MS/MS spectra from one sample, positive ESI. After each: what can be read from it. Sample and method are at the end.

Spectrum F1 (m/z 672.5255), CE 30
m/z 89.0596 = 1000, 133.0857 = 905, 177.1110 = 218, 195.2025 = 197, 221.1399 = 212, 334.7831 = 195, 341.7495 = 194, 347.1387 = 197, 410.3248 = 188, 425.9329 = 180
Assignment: Composition C34H74NO11+; not identified further. Likely class: Organooxygen compounds. It comes off at 1484 s.
Assigned peaks: 221.1399 C13H19NO2+• | 177.1110 C8H17O4+ | 133.0857 C6H13O3+ | 89.0596 C4H9O2+

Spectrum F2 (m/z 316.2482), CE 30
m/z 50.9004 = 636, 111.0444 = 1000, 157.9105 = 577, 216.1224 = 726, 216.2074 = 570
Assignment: Composition C17H34NO4+; not identified further. It comes off at 1734 s.
Assigned peaks: 216.1224 C10H18NO4+ | 111.0444 C6H7O2+

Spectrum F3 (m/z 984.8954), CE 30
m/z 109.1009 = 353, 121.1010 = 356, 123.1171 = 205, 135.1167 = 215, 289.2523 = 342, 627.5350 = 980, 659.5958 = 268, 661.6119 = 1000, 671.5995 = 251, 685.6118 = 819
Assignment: Tentative composition C63H118NO6+. It comes off at 1292 s.
Assigned peaks: 685.6118 C45H81O4+ | 661.6119 C43H81O4+ | 659.5958 C43H79O4+ | 627.5350 C41H71O4+ | 289.2523 C20H33O+ | 135.1167 C10H15+ | 123.1171 C9H15+ | 121.1010 C9H13+ | 109.1009 C8H13+

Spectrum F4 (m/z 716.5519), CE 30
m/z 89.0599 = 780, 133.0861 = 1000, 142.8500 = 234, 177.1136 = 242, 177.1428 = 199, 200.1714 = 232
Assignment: Composition C36H78NO12+; not identified further. Likely class: Organooxygen compounds. It comes off at 1367 s.
Assigned peaks: 177.1136 C11H15NO+• | 133.0861 C6H13O3+ | 89.0599 C4H9O2+

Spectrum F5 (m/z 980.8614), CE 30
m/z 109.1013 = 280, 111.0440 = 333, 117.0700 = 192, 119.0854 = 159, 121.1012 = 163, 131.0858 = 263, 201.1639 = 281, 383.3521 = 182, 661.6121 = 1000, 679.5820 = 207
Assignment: Tentative composition C63H114NO6+. It comes off at 1282 s.
Assigned peaks: 661.6121 C43H81O4+ | 383.3521 C24H47O3+ | 201.1639 C15H21+ | 131.0858 C10H11+ | 121.1012 C9H13+ | 119.0854 C9H11+ | 117.0700 C9H9+ | 111.0440 C6H7O2+ | 109.1013 C8H13+

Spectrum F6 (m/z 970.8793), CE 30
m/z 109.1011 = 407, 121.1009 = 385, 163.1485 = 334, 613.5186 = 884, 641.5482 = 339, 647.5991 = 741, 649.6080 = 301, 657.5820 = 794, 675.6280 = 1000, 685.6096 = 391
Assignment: Composition C62H116NO6+; not identified further. It comes off at 1292 s.
Assigned peaks: 675.6280 C44H83O4+ | 657.5820 C43H77O4+ | 641.5482 C42H73O4+ | 613.5186 C40H69O4+ | 163.1485 C12H19+ | 121.1009 C9H13+ | 109.1011 C8H13+

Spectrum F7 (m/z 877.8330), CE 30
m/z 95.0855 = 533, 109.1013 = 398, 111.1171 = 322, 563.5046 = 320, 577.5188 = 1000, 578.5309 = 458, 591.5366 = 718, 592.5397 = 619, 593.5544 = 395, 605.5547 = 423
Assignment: Composition C55H109N2O5+; not identified further. Another ion of the same compound would help confirm this. It comes off at 1288 s.
Assigned peaks: 577.5188 C37H69O4+ | 111.1171 C8H15+ | 109.1013 C8H13+ | 95.0855 C7H11+

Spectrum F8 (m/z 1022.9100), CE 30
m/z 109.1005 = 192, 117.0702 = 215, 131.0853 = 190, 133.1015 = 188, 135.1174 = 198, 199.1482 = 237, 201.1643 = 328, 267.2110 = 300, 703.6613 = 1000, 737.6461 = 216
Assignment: Composition C66H120NO6+; not identified further. Likely class: Glycerolipids. It comes off at 1295 s.
Assigned peaks: 703.6613 C49H85NO+• | 267.2110 C20H27+ | 201.1643 C15H21+ | 199.1482 C15H19+ | 135.1174 C10H15+ | 133.1015 C10H13+ | 131.0853 C10H11+ | 117.0702 C9H9+ | 109.1005 C8H13+

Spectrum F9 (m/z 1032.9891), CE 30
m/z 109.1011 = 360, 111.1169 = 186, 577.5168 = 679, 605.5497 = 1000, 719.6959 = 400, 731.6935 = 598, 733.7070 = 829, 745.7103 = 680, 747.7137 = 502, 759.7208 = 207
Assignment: Likely formula C66H126O6 ([M+NH4]+, ion C66H130NO6+). It comes off at 1336 s.
Assigned peaks: 759.7208 C50H95O4+ | 733.7070 C48H93O4+ | 605.5497 C39H73O4+ | 577.5168 C37H69O4+ | 111.1169 C8H15+ | 109.1011 C8H13+

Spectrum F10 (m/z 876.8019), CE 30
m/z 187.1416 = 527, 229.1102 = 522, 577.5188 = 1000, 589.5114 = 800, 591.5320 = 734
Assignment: Composition C55H106NO6+; not identified further. Likely class: Glycerolipids. It comes off at 1486 s.
Assigned peaks: 591.5320 C38H71O4+ | 577.5188 C37H69O4+ | 229.1102 C14H15NO2+•

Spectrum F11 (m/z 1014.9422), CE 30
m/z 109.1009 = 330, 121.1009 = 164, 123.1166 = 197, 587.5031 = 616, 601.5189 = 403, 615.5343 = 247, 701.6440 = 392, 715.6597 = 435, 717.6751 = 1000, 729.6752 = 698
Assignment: triacylglycerol; TG 62:3; C65H120O6; [M+NH4]+. It comes off at 1311 s.
Assigned peaks: 729.6752 C48H89O4+ | 717.6751 C47H89O4+ | 715.6597 C47H87O4+ | 701.6440 C46H85O4+ | 615.5343 C40H71O4+ | 601.5189 C39H69O4+ | 587.5031 C38H67O4+ | 123.1166 C9H15+ | 121.1009 C9H13+ | 109.1009 C8H13+

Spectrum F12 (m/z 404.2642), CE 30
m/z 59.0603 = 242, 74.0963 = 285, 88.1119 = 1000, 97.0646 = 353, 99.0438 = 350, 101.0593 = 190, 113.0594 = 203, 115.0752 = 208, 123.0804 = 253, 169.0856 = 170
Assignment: Tentative composition C20H38NO7+. It comes off at 1797 s.
Assigned peaks: 169.0856 C9H13O3+ | 123.0804 C8H11O+ | 115.0752 C6H11O2+ | 113.0594 C6H9O2+ | 101.0593 C5H9O2+ | 99.0438 C5H7O2+ | 97.0646 C6H9O+ | 88.1119 C5H14N+ | 74.0963 C4H12N+

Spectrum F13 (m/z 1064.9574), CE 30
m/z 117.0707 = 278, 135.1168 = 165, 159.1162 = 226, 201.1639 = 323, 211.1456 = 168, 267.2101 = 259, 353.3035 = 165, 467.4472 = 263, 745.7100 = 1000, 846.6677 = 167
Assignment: Composition C69H126NO6+; not identified further. Likely class: Glycerolipids. It comes off at 1309 s.
Assigned peaks: 745.7100 C52H91NO+• | 467.4472 C33H57N+• | 353.3035 C22H41O3+ | 267.2101 C20H27+ | 201.1639 C15H21+ | 159.1162 C12H15+ | 135.1168 C10H15+ | 117.0707 C9H9+

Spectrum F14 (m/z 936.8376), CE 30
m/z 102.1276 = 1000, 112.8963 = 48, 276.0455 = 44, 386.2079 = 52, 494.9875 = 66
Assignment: Composition C61H110NO5+; not identified further. Another ion of the same compound would help confirm this. It comes off at 1280 s.
Assigned peaks: 102.1276 C6H16N+

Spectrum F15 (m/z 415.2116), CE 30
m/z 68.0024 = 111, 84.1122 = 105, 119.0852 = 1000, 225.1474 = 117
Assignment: Composition C24H31O6+; not identified further. It comes off at 1368 s.
Assigned peaks: 225.1474 C13H21O3+ | 119.0852 C9H11+
Possible structures (probability): Schizandrin, COc1cc2c(c(OC)c1OC)-c1c(cc(OC)c(OC)c1OC)CC(C)(O)C(C)C2 as [M+H-H2O]+ 0.26 | Dimethyldibenzylidene sorbitol, Cc1ccc(C2OC3COC(c4ccc(C)c(C)c4)OC3C(C(O)CO)O2)cc1C as [M+H]+ 0.06 | CCc1ccc(C2OC3COC(c4ccc(CC)cc4)OC3C(C(O)CO)O2)cc1 as [M+H]+ 0.03 | something else 0.65

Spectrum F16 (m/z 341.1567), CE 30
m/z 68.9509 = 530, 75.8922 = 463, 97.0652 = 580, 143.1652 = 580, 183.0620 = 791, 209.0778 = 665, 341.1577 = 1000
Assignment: Composition C15H26NaO7+; not identified further. Another ion of the same compound would help confirm this. It comes off at 1626 s.
Assigned peaks: 341.1577 C15H26NaO7+ (precursor) | 209.0778 C9H14NaO4+ | 183.0620 C7H12NaO4+ | 97.0652 C6H9O+

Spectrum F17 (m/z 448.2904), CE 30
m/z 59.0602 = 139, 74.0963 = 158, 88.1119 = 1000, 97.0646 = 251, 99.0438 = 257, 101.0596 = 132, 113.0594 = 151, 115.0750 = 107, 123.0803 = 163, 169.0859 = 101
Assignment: Composition C22H42NO8+; not identified further. It comes off at 1755 s.
Assigned peaks: 169.0859 C9H13O3+ | 123.0803 C8H11O+ | 115.0750 C6H11O2+ | 113.0594 C6H9O2+ | 101.0596 C5H9O2+ | 99.0438 C5H7O2+ | 97.0646 C6H9O+

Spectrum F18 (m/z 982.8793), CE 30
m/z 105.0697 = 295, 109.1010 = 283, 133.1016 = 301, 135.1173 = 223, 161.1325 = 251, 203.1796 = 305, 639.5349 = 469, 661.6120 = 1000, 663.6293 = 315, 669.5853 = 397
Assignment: Composition C63H116NO6+; not identified further. It comes off at 1289 s.
Assigned peaks: 661.6120 C43H81O4+ | 639.5349 C42H71O4+ | 203.1796 C15H23+ | 161.1325 C12H17+ | 135.1173 C10H15+ | 133.1016 C10H13+ | 109.1010 C8H13+ | 105.0697 C8H9+

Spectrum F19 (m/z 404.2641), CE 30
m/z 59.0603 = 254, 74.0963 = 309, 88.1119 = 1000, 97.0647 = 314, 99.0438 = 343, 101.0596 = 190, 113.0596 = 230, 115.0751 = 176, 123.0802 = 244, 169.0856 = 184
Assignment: Tentative composition C20H38NO7+. It comes off at 1742 s.
Assigned peaks: 169.0856 C9H13O3+ | 123.0802 C8H11O+ | 115.0751 C6H11O2+ | 113.0596 C6H9O2+ | 101.0596 C5H9O2+ | 99.0438 C5H7O2+ | 97.0647 C6H9O+ | 88.1119 C5H14N+ | 74.0963 C4H12N+

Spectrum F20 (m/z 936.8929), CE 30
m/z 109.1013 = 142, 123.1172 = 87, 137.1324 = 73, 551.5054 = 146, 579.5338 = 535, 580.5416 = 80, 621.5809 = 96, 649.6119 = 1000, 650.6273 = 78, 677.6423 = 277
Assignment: [M+NH4]+ of TG 56:0, C59H114O6 (rule-based lipid annotation). Only the total of carbons and double bonds is known. It comes off at 1308 s.
Assigned peaks: 677.6423 C44H85O4+ | 649.6119 C42H81O4+ | 621.5809 C40H77O4+ | 579.5338 C37H71O4+ | 137.1324 C10H17+ | 123.1172 C9H15+ | 109.1013 C8H13+

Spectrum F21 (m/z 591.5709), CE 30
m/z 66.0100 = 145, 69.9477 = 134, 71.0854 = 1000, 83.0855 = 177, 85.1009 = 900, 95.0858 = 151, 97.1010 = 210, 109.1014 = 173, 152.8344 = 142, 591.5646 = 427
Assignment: Formula only (level 4): ion C39H75O3+; adduct uncertain. It comes off at 1297 s.
Assigned peaks: 591.5646 C39H75O3+ (precursor) | 109.1014 C8H13+ | 97.1010 C7H13+ | 95.0858 C7H11+ | 85.1009 C6H13+ | 83.0855 C6H11+ | 71.0854 C5H11+ | 66.0100 C4H2O+•

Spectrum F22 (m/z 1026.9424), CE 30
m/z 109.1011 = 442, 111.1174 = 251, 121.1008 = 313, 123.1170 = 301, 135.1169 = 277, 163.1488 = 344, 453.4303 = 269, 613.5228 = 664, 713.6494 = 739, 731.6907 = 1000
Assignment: Composition C66H124NO6+; not identified further. Likely class: Glycerolipids. It comes off at 1311 s.
Assigned peaks: 731.6907 C48H91O4+ | 453.4303 C29H57O3+ | 163.1488 C12H19+ | 135.1169 C10H15+ | 123.1170 C9H15+ | 121.1008 C9H13+ | 111.1174 C8H15+ | 109.1011 C8H13+

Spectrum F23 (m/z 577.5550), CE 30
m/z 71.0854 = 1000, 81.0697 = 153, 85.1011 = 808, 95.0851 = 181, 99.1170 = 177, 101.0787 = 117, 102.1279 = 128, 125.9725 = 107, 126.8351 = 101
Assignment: Tentative composition C38H73O3+. It comes off at 1295 s.
Assigned peaks: 99.1170 C7H15+ | 95.0851 C7H11+ | 85.1011 C6H13+ | 81.0697 C6H9+ | 71.0854 C5H11+

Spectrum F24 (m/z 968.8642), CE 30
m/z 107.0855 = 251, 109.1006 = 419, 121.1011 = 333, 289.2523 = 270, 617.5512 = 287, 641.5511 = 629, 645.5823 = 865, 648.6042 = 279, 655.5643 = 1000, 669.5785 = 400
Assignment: Composition C62H114NO6+; not identified further. Likely class: Glycerolipids. It comes off at 1278 s.
Assigned peaks: 669.5785 C44H77O4+ | 655.5643 C43H75O4+ | 645.5823 C42H77O4+ | 641.5511 C42H73O4+ | 289.2523 C20H33O+ | 121.1011 C9H13+ | 109.1006 C8H13+ | 107.0855 C8H11+

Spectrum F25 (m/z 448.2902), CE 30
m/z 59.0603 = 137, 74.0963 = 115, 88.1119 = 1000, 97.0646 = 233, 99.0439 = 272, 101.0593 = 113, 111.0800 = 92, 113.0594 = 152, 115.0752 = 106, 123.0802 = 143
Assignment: Composition C22H42NO8+; not identified further. It comes off at 1645 s.
Assigned peaks: 123.0802 C8H11O+ | 115.0752 C6H11O2+ | 113.0594 C6H9O2+ | 111.0800 C7H11O+ | 101.0593 C5H9O2+ | 99.0439 C5H7O2+ | 97.0646 C6H9O+

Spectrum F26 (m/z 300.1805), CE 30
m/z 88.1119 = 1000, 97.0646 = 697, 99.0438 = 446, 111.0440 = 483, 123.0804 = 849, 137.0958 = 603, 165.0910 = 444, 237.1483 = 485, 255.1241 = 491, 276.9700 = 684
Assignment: Composition C15H26NO5+; not identified further. It comes off at 1618 s.
Assigned peaks: 237.1483 C14H21O3+ (loss of CH5NO2) | 165.0910 C10H13O2+ | 137.0958 C9H13O+ | 123.0804 C8H11O+ | 111.0440 C6H7O2+ | 99.0438 C5H7O2+ | 97.0646 C6H9O+

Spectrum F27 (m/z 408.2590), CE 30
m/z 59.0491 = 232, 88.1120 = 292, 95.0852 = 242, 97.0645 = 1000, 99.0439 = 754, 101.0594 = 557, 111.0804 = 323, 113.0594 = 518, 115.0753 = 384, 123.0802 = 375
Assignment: Composition C19H38NO8+; not identified further. It comes off at 1614 s.
Assigned peaks: 123.0802 C8H11O+ | 115.0753 C6H11O2+ | 113.0594 C6H9O2+ | 111.0804 C7H11O+ | 101.0594 C5H9O2+ | 99.0439 C5H7O2+ | 97.0645 C6H9O+ | 95.0852 C7H11+ | 59.0491 C3H7O+

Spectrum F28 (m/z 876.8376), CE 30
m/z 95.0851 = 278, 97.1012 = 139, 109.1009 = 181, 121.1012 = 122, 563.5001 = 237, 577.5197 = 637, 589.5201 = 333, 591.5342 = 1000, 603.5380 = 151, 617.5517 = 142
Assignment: Likely formula C56H106O5 ([M+NH4]+, ion C56H110NO5+). It comes off at 1301 s.
Assigned peaks: 591.5342 C38H71O4+ | 577.5197 C37H69O4+ | 121.1012 C9H13+ | 109.1009 C8H13+ | 97.1012 C7H13+ | 95.0851 C7H11+

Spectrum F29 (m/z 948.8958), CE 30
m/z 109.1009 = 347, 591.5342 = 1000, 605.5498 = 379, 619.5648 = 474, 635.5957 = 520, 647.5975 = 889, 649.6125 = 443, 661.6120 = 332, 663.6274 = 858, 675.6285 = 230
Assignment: Composition C60H118NO6+; not identified further. It comes off at 1314 s.
Assigned peaks: 675.6285 C44H83O4+ | 663.6274 C43H83O4+ | 661.6120 C43H81O4+ | 649.6125 C42H81O4+ | 647.5975 C42H79O4+ | 635.5957 C41H79O4+ | 619.5648 C40H75O4+ | 605.5498 C39H73O4+ | 591.5342 C38H71O4+ | 109.1009 C8H13+

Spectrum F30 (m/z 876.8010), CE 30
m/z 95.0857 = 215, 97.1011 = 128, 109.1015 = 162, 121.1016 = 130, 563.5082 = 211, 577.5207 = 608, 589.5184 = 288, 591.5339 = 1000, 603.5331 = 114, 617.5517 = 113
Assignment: Likely formula C55H102O6 ([M+NH4]+, ion C55H106NO6+). Likely class: Glycerolipids. It comes off at 1300 s.
Assigned peaks: 603.5331 C39H71O4+ | 591.5339 C38H71O4+ | 589.5184 C38H69O4+ | 121.1016 C9H13+ | 109.1015 C8H13+ | 97.1011 C7H13+ | 95.0857 C7H11+

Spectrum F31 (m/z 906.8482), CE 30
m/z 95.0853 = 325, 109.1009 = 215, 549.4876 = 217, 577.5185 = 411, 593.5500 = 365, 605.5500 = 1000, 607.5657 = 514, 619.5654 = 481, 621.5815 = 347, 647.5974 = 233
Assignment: triacylglycerol; TG 54:1; C57H108O6; [M+NH4]+. It comes off at 1291 s.
Assigned peaks: 647.5974 C42H79O4+ | 621.5815 C40H77O4+ | 619.5654 C40H75O4+ | 607.5657 C39H75O4+ | 605.5500 C39H73O4+ | 593.5500 C38H73O4+ | 577.5185 C37H69O4+ | 549.4876 C35H65O4+ | 109.1009 C8H13+ | 95.0853 C7H11+

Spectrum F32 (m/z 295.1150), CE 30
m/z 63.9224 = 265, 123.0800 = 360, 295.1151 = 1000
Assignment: Composition C13H20NaO6+; not identified further. Another ion of the same compound would help confirm this. It comes off at 1651 s.
Assigned peaks: 295.1151 C13H20NaO6+ (precursor) | 123.0800 C8H11O+

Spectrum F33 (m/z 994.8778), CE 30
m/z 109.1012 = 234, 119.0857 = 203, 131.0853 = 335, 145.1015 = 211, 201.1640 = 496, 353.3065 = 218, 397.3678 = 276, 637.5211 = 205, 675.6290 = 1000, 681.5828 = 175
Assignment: Composition C64H116NO6+; not identified further. Likely class: Glycerolipids. It comes off at 1287 s.
Assigned peaks: 675.6290 C44H83O4+ | 397.3678 C25H49O3+ | 353.3065 C25H39N+• | 201.1640 C15H21+ | 145.1015 C11H13+ | 131.0853 C10H11+ | 119.0857 C9H11+ | 109.1012 C8H13+

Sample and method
Source: Caenorhabditis elegans
Instrument: Thermo Orbitrap ID-X Tribrid
Material: whole worms (day 1 adults)
Medium: NGM plates with OP50, 51 mM NaCl
Time: day 1 adult
Genotype: wild type
Method: positive mode lipidomics, C18
Sample: sample source: C.Elegans tissue
Project: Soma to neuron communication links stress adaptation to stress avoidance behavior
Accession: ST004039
